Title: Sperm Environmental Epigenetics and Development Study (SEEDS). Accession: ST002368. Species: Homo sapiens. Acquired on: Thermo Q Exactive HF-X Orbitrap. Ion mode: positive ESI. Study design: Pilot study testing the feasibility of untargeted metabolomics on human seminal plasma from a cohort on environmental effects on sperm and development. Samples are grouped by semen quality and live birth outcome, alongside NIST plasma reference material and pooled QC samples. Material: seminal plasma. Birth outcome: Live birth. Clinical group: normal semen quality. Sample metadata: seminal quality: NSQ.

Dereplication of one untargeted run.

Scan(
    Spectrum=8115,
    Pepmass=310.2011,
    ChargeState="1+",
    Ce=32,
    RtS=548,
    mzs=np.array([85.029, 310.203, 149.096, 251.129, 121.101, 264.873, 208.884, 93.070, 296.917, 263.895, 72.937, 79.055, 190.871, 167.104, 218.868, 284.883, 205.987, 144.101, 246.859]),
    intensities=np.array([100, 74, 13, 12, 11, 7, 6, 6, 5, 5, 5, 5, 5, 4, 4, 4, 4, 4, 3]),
    ion=["C4H5O2+", "precursor", "C10H13O+", "C14H19O4+ loss of C3H9N", "C9H13+", "", "", "C7H9+", "", "", "", "C6H7+", "", "", "", "", "", "", ""]
)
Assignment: acylcarnitine; CAR 10:3; C17H27NO4; [M+H]+.

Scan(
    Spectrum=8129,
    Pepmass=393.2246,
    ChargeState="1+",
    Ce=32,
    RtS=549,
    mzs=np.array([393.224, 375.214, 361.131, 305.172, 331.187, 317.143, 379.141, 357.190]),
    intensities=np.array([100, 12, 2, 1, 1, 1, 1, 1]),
    ion=["precursor", "C20H32NaO5+ loss of H2O", "", "C16H26NaO4+ loss of C4H8O2", "", "", "", ""]
)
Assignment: Ion formula C20H34NaO6+; adduct and structure open.
Structure candidates for C20H34O6 [M+Na]+, most likely first: 6-keto-PGF1a, CCCCCC(O)C=CC1C(O)CC(O)C1CC(=O)CCCCC(=O)O 0.35; grayanotoxin III, CC1(O)CC23CC(O)C4(O)C(CC(O)C4(C)C)C(C)(O)C2CCC1C3O 0.04; Kalmanol, CC1(O)CC2(O)CC(O)C3(O)C(CC(O)C3(C)C)C(C)(O)C3CCC1C32 0.04; other 0.57

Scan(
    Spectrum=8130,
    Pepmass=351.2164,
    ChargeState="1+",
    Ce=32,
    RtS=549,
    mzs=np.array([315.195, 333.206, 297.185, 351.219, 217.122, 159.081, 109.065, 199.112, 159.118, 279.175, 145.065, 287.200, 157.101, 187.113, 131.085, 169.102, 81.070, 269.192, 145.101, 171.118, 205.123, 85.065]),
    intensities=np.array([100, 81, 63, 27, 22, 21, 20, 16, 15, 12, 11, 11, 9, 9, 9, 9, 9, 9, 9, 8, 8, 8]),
    ion=["C20H27O3+ loss of 2 H2O", "C20H29O4+ loss of H2O", "C20H25O2+ loss of 3 H2O", "precursor", "C14H17O2+", "C11H11O+", "C7H9O+", "", "C12H15+", "C20H23O+ loss of H8O4", "C10H9O+", "C19H27O2+ loss of CH2O2 + H2O", "C12H13+", "C13H15O+", "C10H11+", "C13H13+", "C6H9+", "", "C11H13+", "C13H15+", "C13H17O2+", "C5H9O+"]
)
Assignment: Ion C20H31O5+, likely [M+H]+ of C20H30O5; structure open.

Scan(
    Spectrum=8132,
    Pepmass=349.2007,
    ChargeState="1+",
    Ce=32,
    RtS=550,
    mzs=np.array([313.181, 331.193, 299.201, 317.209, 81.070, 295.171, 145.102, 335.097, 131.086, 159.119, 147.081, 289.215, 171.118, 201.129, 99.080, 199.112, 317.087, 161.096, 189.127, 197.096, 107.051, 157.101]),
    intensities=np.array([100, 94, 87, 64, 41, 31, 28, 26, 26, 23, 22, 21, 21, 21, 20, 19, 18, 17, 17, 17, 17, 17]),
    ion=["C20H25O3+ loss of 2 H2O", "", "", "", "C6H9+", "", "C11H13+", "", "C10H11+", "", "C10H11O+", "", "C13H15+", "", "C6H11O+", "C14H15O+", "", "C11H13O+", "C13H17O+", "", "", "C12H13+"]
)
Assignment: Ion formula C20H29O5+; adduct and structure open.

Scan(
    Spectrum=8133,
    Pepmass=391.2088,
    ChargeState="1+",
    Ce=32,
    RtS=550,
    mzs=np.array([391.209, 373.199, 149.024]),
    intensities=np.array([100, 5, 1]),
    ion=["precursor", "C20H30NaO5+ loss of H2O", "C8H5O3+"]
)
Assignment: Ion formula C20H32NaO6+; adduct and structure open.
Structure candidates for C20H32O6 [M+Na]+, most likely first: 19(R)-hydroxy Prostaglandin E2, CC(O)CCCC(O)C=CC1C(O)CC(=O)C1CC=CCCCC(=O)O 0.05; 20-hydroxy-PGE2 (LMFA03010014), O=C(O)CCCC=CCC1C(=O)CC(O)C1C=CC(O)CCCCCO 0.04; 15S-hydroperoxy-PGE2, CCCCCC(C=CC1C(O)CC(=O)C1CC=CCCCC(=O)O)OO 0.03; other 0.88

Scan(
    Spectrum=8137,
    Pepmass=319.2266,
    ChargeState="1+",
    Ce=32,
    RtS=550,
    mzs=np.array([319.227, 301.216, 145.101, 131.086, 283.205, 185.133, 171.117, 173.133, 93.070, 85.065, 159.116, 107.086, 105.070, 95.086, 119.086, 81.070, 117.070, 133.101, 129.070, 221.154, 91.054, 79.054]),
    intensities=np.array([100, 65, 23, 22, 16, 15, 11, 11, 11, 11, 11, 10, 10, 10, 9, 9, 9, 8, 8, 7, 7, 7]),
    ion=["precursor", "C20H29O2+ loss of H2O", "C11H13+", "C10H11+", "C20H27O+ loss of 2 H2O", "C14H17+", "C13H15+", "C13H17+", "C7H9+", "C5H9O+", "C12H15+", "C8H11+", "C8H9+", "C7H11+", "C9H11+", "C6H9+", "C9H9+", "C10H13+", "C10H9+", "C14H21O2+ loss of C6H10O", "C7H7+", "C6H7+"]
)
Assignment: Ion formula C20H31O3+; adduct and structure open.

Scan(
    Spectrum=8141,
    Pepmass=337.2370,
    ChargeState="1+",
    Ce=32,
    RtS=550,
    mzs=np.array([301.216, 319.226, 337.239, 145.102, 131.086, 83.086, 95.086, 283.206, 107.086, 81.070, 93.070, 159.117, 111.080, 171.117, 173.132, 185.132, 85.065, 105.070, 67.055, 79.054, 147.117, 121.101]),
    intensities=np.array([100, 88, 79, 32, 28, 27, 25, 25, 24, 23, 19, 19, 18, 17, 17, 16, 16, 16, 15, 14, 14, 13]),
    ion=["C20H29O2+ loss of 2 H2O", "C20H31O3+ loss of H2O", "precursor", "C11H13+", "C10H11+", "C6H11+", "C7H11+", "C20H27O+ loss of 3 H2O", "C8H11+", "C6H9+", "C7H9+", "C12H15+", "C7H11O+", "C13H15+", "C13H17+", "C14H17+", "C5H9O+", "C8H9+", "C5H7+", "C6H7+", "C11H15+", "C9H13+"]
)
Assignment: Ion formula C20H33O4+; adduct and structure open.

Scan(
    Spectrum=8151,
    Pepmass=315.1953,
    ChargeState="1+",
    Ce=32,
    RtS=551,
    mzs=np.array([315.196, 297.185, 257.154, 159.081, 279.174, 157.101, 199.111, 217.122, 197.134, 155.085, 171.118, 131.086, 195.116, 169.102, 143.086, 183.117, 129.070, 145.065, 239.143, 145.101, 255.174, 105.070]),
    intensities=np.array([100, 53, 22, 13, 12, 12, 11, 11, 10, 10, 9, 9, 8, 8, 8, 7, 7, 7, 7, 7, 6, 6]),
    ion=["precursor", "C20H25O2+ loss of H2O", "C17H21O2+ loss of C3H6O", "C11H11O+", "C20H23O+ loss of 2 H2O", "C12H13+", "C14H15O+", "C14H17O2+ loss of C6H10O", "", "C12H11+", "C13H15+", "C10H11+", "C15H15+", "C13H13+", "C11H11+", "C14H15+", "C10H9+", "C10H9O+", "C17H19O+ loss of C3H8O2", "C11H13+", "C18H23O+ loss of C2H4O2", "C8H9+"]
)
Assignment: Ion formula C20H27O3+; adduct and structure open.
